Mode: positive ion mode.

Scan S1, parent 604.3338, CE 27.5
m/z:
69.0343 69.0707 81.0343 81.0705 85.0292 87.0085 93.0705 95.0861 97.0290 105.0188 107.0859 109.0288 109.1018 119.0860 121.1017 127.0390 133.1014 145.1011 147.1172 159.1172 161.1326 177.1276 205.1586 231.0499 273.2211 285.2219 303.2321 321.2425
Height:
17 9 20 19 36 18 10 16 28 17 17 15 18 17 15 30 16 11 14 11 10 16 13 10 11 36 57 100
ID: C29H50NO12+; most likely C29H46O12 as [M+NH4]+. No structure assigned.
Peak assignments: 69.0343: C4H5O+ | 69.0707: C5H9+ | 81.0343: C5H5O+ | 81.0705: C6H9+ | 85.0292: C4H5O2+ | 87.0085: C3H3O3+ | 93.0705: C7H9+ | 95.0861: C7H11+ | 97.0290: C5H5O2+ | 105.0188: C3H5O4+ | 107.0859: C8H11+ | 109.0288: C6H5O2+ | 109.1018: C8H13+ | 119.0860: C9H11+ | 121.1017: C9H13+ | 127.0390: C6H7O3+ | 133.1014: C10H13+ | 145.1011: C11H13+ | 147.1172: C11H15+ | 159.1172: C12H15+ | 161.1326: C12H17+ | 177.1276: C12H17O+ | 205.1586: C14H21O+ | 231.0499: C9H11O7+ | 285.2219: C20H29O+ | 303.2321: C20H31O2+ | 321.2425: C20H33O3+

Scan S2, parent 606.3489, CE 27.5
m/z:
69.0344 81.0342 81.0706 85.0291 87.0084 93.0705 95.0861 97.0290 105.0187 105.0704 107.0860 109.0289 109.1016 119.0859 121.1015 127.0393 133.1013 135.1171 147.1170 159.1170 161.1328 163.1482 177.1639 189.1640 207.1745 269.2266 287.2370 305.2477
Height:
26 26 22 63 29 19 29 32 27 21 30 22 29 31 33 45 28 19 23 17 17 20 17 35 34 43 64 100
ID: C29H52NO12+; most likely C29H48O12 as [M+NH4]+. No structure assigned. Class: Prenol lipids.
Peak assignments: 69.0344: C4H5O+ | 81.0342: C5H5O+ | 81.0706: C6H9+ | 85.0291: C4H5O2+ | 87.0084: C3H3O3+ | 93.0705: C7H9+ | 95.0861: C7H11+ | 97.0290: C5H5O2+ | 105.0187: C3H5O4+ | 105.0704: C8H9+ | 107.0860: C8H11+ | 109.0289: C6H5O2+ | 109.1016: C8H13+ | 119.0859: C9H11+ | 121.1015: C9H13+ | 127.0393: C6H7O3+ | 133.1013: C10H13+ | 135.1171: C10H15+ | 147.1170: C11H15+ | 159.1170: C12H15+ | 161.1328: C12H17+ | 163.1482: C12H19+ | 177.1639: C13H21+ | 189.1640: C14H21+ | 207.1745: C14H23O+ | 269.2266: C20H29+ | 287.2370: C20H31O+ | 305.2477: C20H33O2+

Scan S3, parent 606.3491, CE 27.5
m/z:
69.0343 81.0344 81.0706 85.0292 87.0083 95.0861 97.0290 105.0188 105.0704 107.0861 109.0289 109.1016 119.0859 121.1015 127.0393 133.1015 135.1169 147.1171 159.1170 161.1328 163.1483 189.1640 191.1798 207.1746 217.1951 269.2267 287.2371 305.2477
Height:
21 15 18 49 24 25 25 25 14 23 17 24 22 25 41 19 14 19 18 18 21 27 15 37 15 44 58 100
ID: C29H52NO12+; most likely C29H48O12 as [M+NH4]+. No structure assigned.
Peak assignments: 69.0343: C4H5O+ | 81.0344: C5H5O+ | 81.0706: C6H9+ | 85.0292: C4H5O2+ | 87.0083: C3H3O3+ | 95.0861: C7H11+ | 97.0290: C5H5O2+ | 105.0188: C3H5O4+ | 105.0704: C8H9+ | 107.0861: C8H11+ | 109.0289: C6H5O2+ | 109.1016: C8H13+ | 119.0859: C9H11+ | 121.1015: C9H13+ | 127.0393: C6H7O3+ | 133.1015: C10H13+ | 135.1169: C10H15+ | 147.1171: C11H15+ | 159.1170: C12H15+ | 161.1328: C12H17+ | 163.1483: C12H19+ | 189.1640: C14H21+ | 191.1798: C14H23+ | 207.1746: C14H23O+ | 217.1951: C16H25+ | 269.2267: C20H29+ | 287.2371: C20H31O+ | 305.2477: C20H33O2+

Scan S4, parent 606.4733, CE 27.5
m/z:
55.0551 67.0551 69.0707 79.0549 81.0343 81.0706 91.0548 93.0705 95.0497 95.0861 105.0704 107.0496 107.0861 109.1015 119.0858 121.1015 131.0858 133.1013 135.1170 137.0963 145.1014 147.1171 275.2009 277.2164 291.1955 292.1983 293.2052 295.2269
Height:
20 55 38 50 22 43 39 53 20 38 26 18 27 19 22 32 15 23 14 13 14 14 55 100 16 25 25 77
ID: The ion is C36H64NO6+.
Peak assignments: 55.0551: C4H7+ | 67.0551: C5H7+ | 69.0707: C5H9+ | 79.0549: C6H7+ | 81.0343: C5H5O+ | 81.0706: C6H9+ | 91.0548: C7H7+ | 93.0705: C7H9+ | 95.0497: C6H7O+ | 95.0861: C7H11+ | 105.0704: C8H9+ | 107.0496: C7H7O+ | 107.0861: C8H11+ | 109.1015: C8H13+ | 119.0858: C9H11+ | 121.1015: C9H13+ | 131.0858: C10H11+ | 133.1013: C10H13+ | 135.1170: C10H15+ | 137.0963: C9H13O+ | 145.1014: C11H13+ | 147.1171: C11H15+ | 275.2009: C18H27O2+ | 277.2164: C18H29O2+ | 291.1955: C18H27O3+ | 295.2269: C18H31O3+

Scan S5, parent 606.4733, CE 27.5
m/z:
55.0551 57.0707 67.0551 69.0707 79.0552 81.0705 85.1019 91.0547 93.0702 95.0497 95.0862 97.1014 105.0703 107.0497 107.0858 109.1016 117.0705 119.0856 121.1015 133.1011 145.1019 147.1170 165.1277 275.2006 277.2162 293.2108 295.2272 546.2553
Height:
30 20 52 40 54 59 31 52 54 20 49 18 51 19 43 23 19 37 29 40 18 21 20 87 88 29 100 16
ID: The ion is C36H64NO6+.
Peak assignments: 55.0551: C4H7+ | 57.0707: C4H9+ | 67.0551: C5H7+ | 69.0707: C5H9+ | 79.0552: C6H7+ | 81.0705: C6H9+ | 85.1019: C6H13+ | 91.0547: C7H7+ | 93.0702: C7H9+ | 95.0497: C6H7O+ | 95.0862: C7H11+ | 97.1014: C7H13+ | 105.0703: C8H9+ | 107.0497: C7H7O+ | 107.0858: C8H11+ | 109.1016: C8H13+ | 117.0705: C9H9+ | 119.0856: C9H11+ | 121.1015: C9H13+ | 133.1011: C10H13+ | 145.1019: C11H13+ | 147.1170: C11H15+ | 165.1277: C11H17O+ | 275.2006: C18H27O2+ | 295.2272: C18H31O3+

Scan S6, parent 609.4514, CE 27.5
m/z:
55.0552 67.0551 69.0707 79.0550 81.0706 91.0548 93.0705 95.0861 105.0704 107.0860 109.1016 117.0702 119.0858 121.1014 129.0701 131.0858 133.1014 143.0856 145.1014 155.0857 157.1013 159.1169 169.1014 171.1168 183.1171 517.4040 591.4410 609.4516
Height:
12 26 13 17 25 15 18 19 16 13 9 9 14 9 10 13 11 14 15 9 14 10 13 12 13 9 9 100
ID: The ion is C39H61O5+.
Peak assignments: 55.0552: C4H7+ | 67.0551: C5H7+ | 69.0707: C5H9+ | 79.0550: C6H7+ | 81.0706: C6H9+ | 91.0548: C7H7+ | 93.0705: C7H9+ | 95.0861: C7H11+ | 105.0704: C8H9+ | 107.0860: C8H11+ | 109.1016: C8H13+ | 117.0702: C9H9+ | 119.0858: C9H11+ | 121.1014: C9H13+ | 129.0701: C10H9+ | 131.0858: C10H11+ | 133.1014: C10H13+ | 143.0856: C11H11+ | 145.1014: C11H13+ | 155.0857: C12H11+ | 157.1013: C12H13+ | 159.1169: C12H15+ | 169.1014: C13H13+ | 171.1168: C13H15+ | 183.1171: C14H15+ | 591.4410: C39H59O4+ (H2O lost) | 609.4516: C39H61O5+ (precursor)

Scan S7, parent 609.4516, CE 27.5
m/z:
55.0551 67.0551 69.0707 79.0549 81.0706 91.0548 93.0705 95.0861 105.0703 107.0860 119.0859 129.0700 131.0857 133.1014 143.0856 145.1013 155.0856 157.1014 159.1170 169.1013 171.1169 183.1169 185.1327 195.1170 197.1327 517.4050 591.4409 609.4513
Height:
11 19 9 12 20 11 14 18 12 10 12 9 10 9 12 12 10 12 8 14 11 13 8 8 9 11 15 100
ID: The ion is C39H61O5+.
Peak assignments: 55.0551: C4H7+ | 67.0551: C5H7+ | 69.0707: C5H9+ | 79.0549: C6H7+ | 81.0706: C6H9+ | 91.0548: C7H7+ | 93.0705: C7H9+ | 95.0861: C7H11+ | 105.0703: C8H9+ | 107.0860: C8H11+ | 119.0859: C9H11+ | 129.0700: C10H9+ | 131.0857: C10H11+ | 133.1014: C10H13+ | 143.0856: C11H11+ | 145.1013: C11H13+ | 155.0856: C12H11+ | 157.1014: C12H13+ | 159.1170: C12H15+ | 169.1013: C13H13+ | 171.1169: C13H15+ | 183.1169: C14H15+ | 185.1327: C14H17+ | 195.1170: C15H15+ | 197.1327: C15H17+ | 517.4050: C36H53O2+ (C3H8O3 lost) | 609.4513: C39H61O5+ (precursor)

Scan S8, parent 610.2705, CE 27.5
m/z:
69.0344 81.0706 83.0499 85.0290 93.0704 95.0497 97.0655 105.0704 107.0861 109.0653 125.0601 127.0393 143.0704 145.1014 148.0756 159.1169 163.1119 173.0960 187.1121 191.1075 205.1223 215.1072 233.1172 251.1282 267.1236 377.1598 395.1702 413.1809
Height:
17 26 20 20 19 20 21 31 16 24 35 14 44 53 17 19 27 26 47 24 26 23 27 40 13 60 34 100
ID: C26H44NO15+; most likely C26H40O15 as [M+NH4]+. No structure assigned.
Peak assignments: 69.0344: C4H5O+ | 81.0706: C6H9+ | 83.0499: C5H7O+ | 85.0290: C4H5O2+ | 93.0704: C7H9+ | 95.0497: C6H7O+ | 97.0655: C6H9O+ | 105.0704: C8H9+ | 107.0861: C8H11+ | 109.0653: C7H9O+ | 125.0601: C7H9O2+ | 127.0393: C6H7O3+ | 143.0704: C7H11O3+ | 145.1014: C11H13+ | 159.1169: C12H15+ | 163.1119: C11H15O+ | 173.0960: C12H13O+ | 187.1121: C13H15O+ | 191.1075: C12H15O2+ | 205.1223: C13H17O2+ | 215.1072: C14H15O2+ | 233.1172: C14H17O3+ | 251.1282: C14H19O4+ | 267.1236: C14H19O5+ | 413.1809: C20H29O9+

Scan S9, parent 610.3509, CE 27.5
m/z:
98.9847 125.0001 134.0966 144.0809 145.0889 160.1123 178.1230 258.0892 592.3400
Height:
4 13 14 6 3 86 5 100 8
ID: Level 4: C32H52NO8P | [M+H]+.
Peak assignments: 125.0001: C2H6O4P+ | 134.0966: C9H12N+ | 144.0809: C10H10N+ | 160.1123: C11H14N+ | 178.1230: C11H16NO+ | 258.0892: C11H17NO4P+ | 592.3400: C32H51NO7P+ (H2O lost)

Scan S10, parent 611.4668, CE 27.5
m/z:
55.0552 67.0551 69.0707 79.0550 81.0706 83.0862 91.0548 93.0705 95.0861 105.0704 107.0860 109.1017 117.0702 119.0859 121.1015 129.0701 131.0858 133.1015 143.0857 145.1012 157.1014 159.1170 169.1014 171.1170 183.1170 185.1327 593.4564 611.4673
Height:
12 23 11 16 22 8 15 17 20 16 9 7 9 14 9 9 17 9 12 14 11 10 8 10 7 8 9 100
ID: The ion is C39H63O5+.
Peak assignments: 55.0552: C4H7+ | 67.0551: C5H7+ | 69.0707: C5H9+ | 79.0550: C6H7+ | 81.0706: C6H9+ | 83.0862: C6H11+ | 91.0548: C7H7+ | 93.0705: C7H9+ | 95.0861: C7H11+ | 105.0704: C8H9+ | 107.0860: C8H11+ | 109.1017: C8H13+ | 117.0702: C9H9+ | 119.0859: C9H11+ | 121.1015: C9H13+ | 129.0701: C10H9+ | 131.0858: C10H11+ | 133.1015: C10H13+ | 143.0857: C11H11+ | 145.1012: C11H13+ | 157.1014: C12H13+ | 159.1170: C12H15+ | 169.1014: C13H13+ | 171.1170: C13H15+ | 183.1170: C14H15+ | 185.1327: C14H17+ | 611.4673: C39H63O5+ (precursor)

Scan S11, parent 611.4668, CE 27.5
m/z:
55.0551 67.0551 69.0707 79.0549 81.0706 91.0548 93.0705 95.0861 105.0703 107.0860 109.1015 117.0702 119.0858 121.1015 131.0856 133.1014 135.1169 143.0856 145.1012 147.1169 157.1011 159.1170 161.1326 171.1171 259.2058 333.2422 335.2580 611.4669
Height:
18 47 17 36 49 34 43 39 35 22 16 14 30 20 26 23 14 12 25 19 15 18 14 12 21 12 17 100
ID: The ion is C39H63O5+.
Peak assignments: 55.0551: C4H7+ | 67.0551: C5H7+ | 69.0707: C5H9+ | 79.0549: C6H7+ | 81.0706: C6H9+ | 91.0548: C7H7+ | 93.0705: C7H9+ | 95.0861: C7H11+ | 105.0703: C8H9+ | 107.0860: C8H11+ | 109.1015: C8H13+ | 117.0702: C9H9+ | 119.0858: C9H11+ | 121.1015: C9H13+ | 131.0856: C10H11+ | 133.1014: C10H13+ | 135.1169: C10H15+ | 143.0856: C11H11+ | 145.1012: C11H13+ | 147.1169: C11H15+ | 157.1011: C12H13+ | 159.1170: C12H15+ | 161.1326: C12H17+ | 171.1171: C13H15+ | 259.2058: C18H27O+ | 611.4669: C39H63O5+ (precursor)

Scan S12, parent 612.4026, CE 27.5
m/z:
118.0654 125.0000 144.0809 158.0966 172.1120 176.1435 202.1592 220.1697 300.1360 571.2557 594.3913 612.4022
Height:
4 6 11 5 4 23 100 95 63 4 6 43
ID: Ion C33H59NO7P+; neutral C33H58NO7P, RDBE 6; structure open.
Peak assignments: 118.0654: C8H8N+ | 125.0000: C2H6O4P+ | 144.0809: C10H10N+ | 158.0966: C11H12N+ | 172.1120: C12H14N+ | 176.1435: C12H18N+ | 202.1592: C14H20N+ | 220.1697: C14H22NO+ | 300.1360: C14H23NO4P+ | 612.4022: C33H59NO7P+ (precursor)

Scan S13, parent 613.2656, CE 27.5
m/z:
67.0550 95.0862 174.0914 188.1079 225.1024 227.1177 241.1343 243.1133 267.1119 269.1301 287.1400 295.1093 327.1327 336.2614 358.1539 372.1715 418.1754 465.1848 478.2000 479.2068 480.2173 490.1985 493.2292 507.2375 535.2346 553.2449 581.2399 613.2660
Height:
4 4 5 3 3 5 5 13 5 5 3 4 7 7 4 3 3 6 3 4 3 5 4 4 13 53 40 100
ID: C34H37N4O7+; most likely C34H36N4O7 as [M+H]+. No structure assigned. Class: Tetrapyrroles and derivatives.
Peak assignments: 67.0550: C5H7+ | 95.0862: C7H11+ | 174.0914: C11H12NO+ | 188.1079: C12H14NO+ | 225.1024: C14H13N2O+ | 241.1343: C15H17N2O+ | 243.1133: C14H15N2O2+ | 269.1301: C16H17N2O2+ | 287.1400: C16H19N2O3+ | 295.1093: C17H15N2O3+ | 327.1327: C15H21NO7+• | 372.1715: C23H22N3O2+ | 465.1848: C32H23N3O+• | 478.2000: C26H28N3O6+ | 490.1985: C27H28N3O6+ | 535.2346: C32H31N4O4+ (C2H6O3 lost) | 553.2449: C32H33N4O5+ (C2H4O2 lost) | 581.2399: C33H33N4O6+ (CH4O lost) | 613.2660: C34H37N4O7+ (precursor)

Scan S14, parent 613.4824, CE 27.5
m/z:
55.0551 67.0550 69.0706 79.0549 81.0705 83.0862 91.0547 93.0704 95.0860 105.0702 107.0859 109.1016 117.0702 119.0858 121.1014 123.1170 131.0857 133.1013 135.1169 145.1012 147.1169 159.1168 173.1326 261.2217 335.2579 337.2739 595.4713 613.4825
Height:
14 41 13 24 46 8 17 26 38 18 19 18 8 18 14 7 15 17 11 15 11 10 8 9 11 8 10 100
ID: C39H65O5+; most likely C39H64O5 as [M+H]+. No structure assigned. Class: Glycerolipids.
Peak assignments: 55.0551: C4H7+ | 67.0550: C5H7+ | 69.0706: C5H9+ | 79.0549: C6H7+ | 81.0705: C6H9+ | 83.0862: C6H11+ | 91.0547: C7H7+ | 93.0704: C7H9+ | 95.0860: C7H11+ | 105.0702: C8H9+ | 107.0859: C8H11+ | 109.1016: C8H13+ | 117.0702: C9H9+ | 119.0858: C9H11+ | 121.1014: C9H13+ | 123.1170: C9H15+ | 131.0857: C10H11+ | 133.1013: C10H13+ | 135.1169: C10H15+ | 145.1012: C11H13+ | 147.1169: C11H15+ | 159.1168: C12H15+ | 173.1326: C13H17+ | 261.2217: C18H29O+ | 337.2739: C21H37O3+ | 613.4825: C39H65O5+ (precursor)

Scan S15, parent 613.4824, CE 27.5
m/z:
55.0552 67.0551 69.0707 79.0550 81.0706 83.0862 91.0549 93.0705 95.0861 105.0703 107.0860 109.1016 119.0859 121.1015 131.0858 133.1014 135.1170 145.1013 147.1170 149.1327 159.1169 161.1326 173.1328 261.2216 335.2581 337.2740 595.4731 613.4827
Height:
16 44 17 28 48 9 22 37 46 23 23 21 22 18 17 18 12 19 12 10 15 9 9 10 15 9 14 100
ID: C39H65O5+; most likely C39H64O5 as [M+H]+. No structure assigned. Class: Glycerolipids.
Peak assignments: 55.0552: C4H7+ | 67.0551: C5H7+ | 69.0707: C5H9+ | 79.0550: C6H7+ | 81.0706: C6H9+ | 83.0862: C6H11+ | 91.0549: C7H7+ | 93.0705: C7H9+ | 95.0861: C7H11+ | 105.0703: C8H9+ | 107.0860: C8H11+ | 109.1016: C8H13+ | 119.0859: C9H11+ | 121.1015: C9H13+ | 131.0858: C10H11+ | 133.1014: C10H13+ | 135.1170: C10H15+ | 145.1013: C11H13+ | 147.1170: C11H15+ | 149.1327: C11H17+ | 159.1169: C12H15+ | 161.1326: C12H17+ | 173.1328: C13H17+ | 261.2216: C18H29O+ | 337.2740: C21H37O3+ | 595.4731: C39H63O4+ (H2O lost) | 613.4827: C39H65O5+ (precursor)

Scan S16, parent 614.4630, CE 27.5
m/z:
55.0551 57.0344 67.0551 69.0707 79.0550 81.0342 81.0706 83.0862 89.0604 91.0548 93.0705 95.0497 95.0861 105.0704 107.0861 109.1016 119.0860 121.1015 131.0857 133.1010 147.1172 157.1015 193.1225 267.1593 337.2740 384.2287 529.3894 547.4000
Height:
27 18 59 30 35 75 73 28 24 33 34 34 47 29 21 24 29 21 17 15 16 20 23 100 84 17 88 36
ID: C34H64NO8+; most likely C34H60O8 as [M+NH4]+. No structure assigned.
Peak assignments: 55.0551: C4H7+ | 57.0344: C3H5O+ | 67.0551: C5H7+ | 69.0707: C5H9+ | 79.0550: C6H7+ | 81.0342: C5H5O+ | 81.0706: C6H9+ | 83.0862: C6H11+ | 91.0548: C7H7+ | 93.0705: C7H9+ | 95.0497: C6H7O+ | 95.0861: C7H11+ | 105.0704: C8H9+ | 107.0861: C8H11+ | 109.1016: C8H13+ | 119.0860: C9H11+ | 121.1015: C9H13+ | 131.0857: C10H11+ | 133.1010: C10H13+ | 147.1172: C11H15+ | 157.1015: C12H13+ | 193.1225: C12H17O2+ | 267.1593: C15H23O4+ | 337.2740: C21H37O3+ | 529.3894: C33H53O5+ (CH11NO3 lost) | 547.4000: C33H55O6+ (CH9NO2 lost)

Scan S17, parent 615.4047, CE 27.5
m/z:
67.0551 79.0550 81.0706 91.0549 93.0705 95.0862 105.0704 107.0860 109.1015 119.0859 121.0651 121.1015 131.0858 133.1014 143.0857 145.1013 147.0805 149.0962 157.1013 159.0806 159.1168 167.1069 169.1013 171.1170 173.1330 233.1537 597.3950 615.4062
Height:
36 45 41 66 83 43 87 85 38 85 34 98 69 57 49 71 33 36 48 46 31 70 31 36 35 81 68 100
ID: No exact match. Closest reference: Fucoxanthin, CC(=O)OC1CC(C)(C)C(=C=CC(C)=CC=CC(C)=CC=CC=C(C)C=CC=C(C)C(=O)CC23OC2(C)CC(O)CC3(C)C)C(C)(O)C1 ([M+H]+ 659.4306), shifted by -44.0262 (-C2H4O). So [M+H]+ of C40H54O5. Treat the relationship as a lead only.
Peak assignments: 67.0551: C5H7+ | 79.0550: C6H7+ | 81.0706: C6H9+ | 91.0549: C7H7+ | 93.0705: C7H9+ | 95.0862: C7H11+ | 105.0704: C8H9+ | 107.0860: C8H11+ | 109.1015: C8H13+ | 119.0859: C9H11+ | 121.1015: C9H13+ | 131.0858: C10H11+ | 133.1014: C10H13+ | 143.0857: C11H11+ | 145.1013: C11H13+ | 147.0805: C10H11O+ | 149.0962: C10H13O+ | 157.1013: C12H13+ | 159.0806: C11H11O+ | 159.1168: C12H15+ | 169.1013: C13H13+ | 171.1170: C13H15+ | 173.1330: C13H17+ | 615.4062: C40H55O5+ (precursor)

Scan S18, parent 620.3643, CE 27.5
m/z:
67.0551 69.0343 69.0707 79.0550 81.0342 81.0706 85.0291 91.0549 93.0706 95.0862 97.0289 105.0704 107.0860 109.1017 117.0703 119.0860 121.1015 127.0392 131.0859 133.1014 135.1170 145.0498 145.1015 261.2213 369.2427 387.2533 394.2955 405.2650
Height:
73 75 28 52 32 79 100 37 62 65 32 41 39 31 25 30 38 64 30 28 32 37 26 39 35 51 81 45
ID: The ion is C30H54NO12+.
Peak assignments: 67.0551: C5H7+ | 69.0343: C4H5O+ | 69.0707: C5H9+ | 79.0550: C6H7+ | 81.0342: C5H5O+ | 81.0706: C6H9+ | 85.0291: C4H5O2+ | 91.0549: C7H7+ | 93.0706: C7H9+ | 95.0862: C7H11+ | 97.0289: C5H5O2+ | 105.0704: C8H9+ | 107.0860: C8H11+ | 109.1017: C8H13+ | 117.0703: C9H9+ | 119.0860: C9H11+ | 121.1015: C9H13+ | 127.0392: C6H7O3+ | 131.0859: C10H11+ | 133.1014: C10H13+ | 135.1170: C10H15+ | 145.0498: C6H9O4+ | 145.1015: C11H13+ | 261.2213: C18H29O+ | 394.2955: C23H40NO4+

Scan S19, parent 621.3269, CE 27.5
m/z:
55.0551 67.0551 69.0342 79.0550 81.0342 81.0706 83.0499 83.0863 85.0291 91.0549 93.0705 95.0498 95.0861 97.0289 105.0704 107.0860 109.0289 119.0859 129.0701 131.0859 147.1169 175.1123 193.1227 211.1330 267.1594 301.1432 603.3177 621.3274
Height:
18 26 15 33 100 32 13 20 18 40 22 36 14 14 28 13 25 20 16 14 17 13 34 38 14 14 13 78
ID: Best ion formula, uncertain: C33H49O11+.
Peak assignments: 55.0551: C4H7+ | 67.0551: C5H7+ | 69.0342: C4H5O+ | 79.0550: C6H7+ | 81.0342: C5H5O+ | 81.0706: C6H9+ | 83.0499: C5H7O+ | 83.0863: C6H11+ | 85.0291: C4H5O2+ | 91.0549: C7H7+ | 93.0705: C7H9+ | 95.0498: C6H7O+ | 95.0861: C7H11+ | 97.0289: C5H5O2+ | 105.0704: C8H9+ | 107.0860: C8H11+ | 109.0289: C6H5O2+ | 119.0859: C9H11+ | 129.0701: C10H9+ | 131.0859: C10H11+ | 147.1169: C11H15+ | 175.1123: C12H15O+ | 193.1227: C12H17O2+ | 211.1330: C12H19O3+ | 267.1594: C15H23O4+ | 603.3177: C33H47O10+ (H2O lost) | 621.3274: C33H49O11+ (precursor)

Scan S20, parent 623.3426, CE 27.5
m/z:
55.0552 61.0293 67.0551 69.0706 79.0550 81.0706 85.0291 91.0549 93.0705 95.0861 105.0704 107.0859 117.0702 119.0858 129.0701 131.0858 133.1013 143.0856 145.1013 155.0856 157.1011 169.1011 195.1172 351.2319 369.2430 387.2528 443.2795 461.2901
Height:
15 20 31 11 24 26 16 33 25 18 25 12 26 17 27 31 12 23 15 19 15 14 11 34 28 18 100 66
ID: The ion is C33H51O11+.
Peak assignments: 55.0552: C4H7+ | 61.0293: C2H5O2+ | 67.0551: C5H7+ | 69.0706: C5H9+ | 79.0550: C6H7+ | 81.0706: C6H9+ | 85.0291: C4H5O2+ | 91.0549: C7H7+ | 93.0705: C7H9+ | 95.0861: C7H11+ | 105.0704: C8H9+ | 107.0859: C8H11+ | 117.0702: C9H9+ | 119.0858: C9H11+ | 129.0701: C10H9+ | 131.0858: C10H11+ | 133.1013: C10H13+ | 143.0856: C11H11+ | 145.1013: C11H13+ | 155.0856: C12H11+ | 157.1011: C12H13+ | 169.1011: C13H13+ | 195.1172: C15H15+ | 369.2430: C24H33O3+ | 443.2795: C27H39O5+ | 461.2901: C27H41O6+

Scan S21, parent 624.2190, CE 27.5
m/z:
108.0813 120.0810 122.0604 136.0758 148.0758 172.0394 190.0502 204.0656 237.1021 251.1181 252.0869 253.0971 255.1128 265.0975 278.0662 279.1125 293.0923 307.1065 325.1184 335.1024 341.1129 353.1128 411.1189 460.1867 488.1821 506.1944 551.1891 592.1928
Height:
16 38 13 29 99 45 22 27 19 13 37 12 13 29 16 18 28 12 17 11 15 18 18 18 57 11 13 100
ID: C31H34N3O11+; most likely C31H33N3O11 as [M+H]+. No structure assigned.
Peak assignments: 108.0813: C7H10N+ | 120.0810: C8H10N+ | 122.0604: C7H8NO+ | 136.0758: C8H10NO+ | 148.0758: C9H10NO+ | 172.0394: C10H6NO2+ | 190.0502: C10H8NO3+ | 204.0656: C11H10NO3+ | 237.1021: C15H13N2O+ | 251.1181: C16H15N2O+ | 252.0869: C12H14NO5+ | 253.0971: C15H13N2O2+ | 255.1128: C15H15N2O2+ | 265.0975: C16H13N2O2+ | 278.0662: C13H12NO6+ | 293.0923: C17H13N2O3+ | 307.1065: C15H17NO6+• | 325.1184: C18H17N2O4+ | 341.1129: C15H19NO8+• | 353.1128: C16H19NO8+• | 411.1189: C21H19N2O7+ | 460.1867: C23H28N2O8+• | 488.1821: C27H26N3O6+ | 506.1944: C27H28N3O7+ | 592.1928: C30H30N3O10+ (CH4O lost)

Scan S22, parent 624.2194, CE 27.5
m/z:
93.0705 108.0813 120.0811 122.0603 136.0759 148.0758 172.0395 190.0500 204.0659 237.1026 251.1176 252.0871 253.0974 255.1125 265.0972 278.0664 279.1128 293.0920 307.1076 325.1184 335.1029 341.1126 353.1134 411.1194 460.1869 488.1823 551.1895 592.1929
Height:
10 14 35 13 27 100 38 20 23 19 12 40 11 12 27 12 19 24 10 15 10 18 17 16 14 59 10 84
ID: C31H34N3O11+; most likely C31H33N3O11 as [M+H]+. No structure assigned.
Peak assignments: 93.0705: C7H9+ | 108.0813: C7H10N+ | 120.0811: C8H10N+ | 122.0603: C7H8NO+ | 136.0759: C8H10NO+ | 148.0758: C9H10NO+ | 172.0395: C10H6NO2+ | 190.0500: C10H8NO3+ | 204.0659: C11H10NO3+ | 237.1026: C15H13N2O+ | 252.0871: C12H14NO5+ | 253.0974: C15H13N2O2+ | 265.0972: C16H13N2O2+ | 278.0664: C13H12NO6+ | 279.1128: C17H15N2O2+ | 325.1184: C18H17N2O4+ | 335.1029: C19H15N2O4+ | 341.1126: C15H19NO8+• | 353.1134: C19H17N2O5+ | 411.1194: C21H19N2O7+ | 460.1869: C26H26N3O5+ | 488.1823: C27H26N3O6+ | 592.1929: C30H30N3O10+ (CH4O lost)

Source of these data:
Organism listed for the study: Canna indica
MS platform: Q Exactive
Data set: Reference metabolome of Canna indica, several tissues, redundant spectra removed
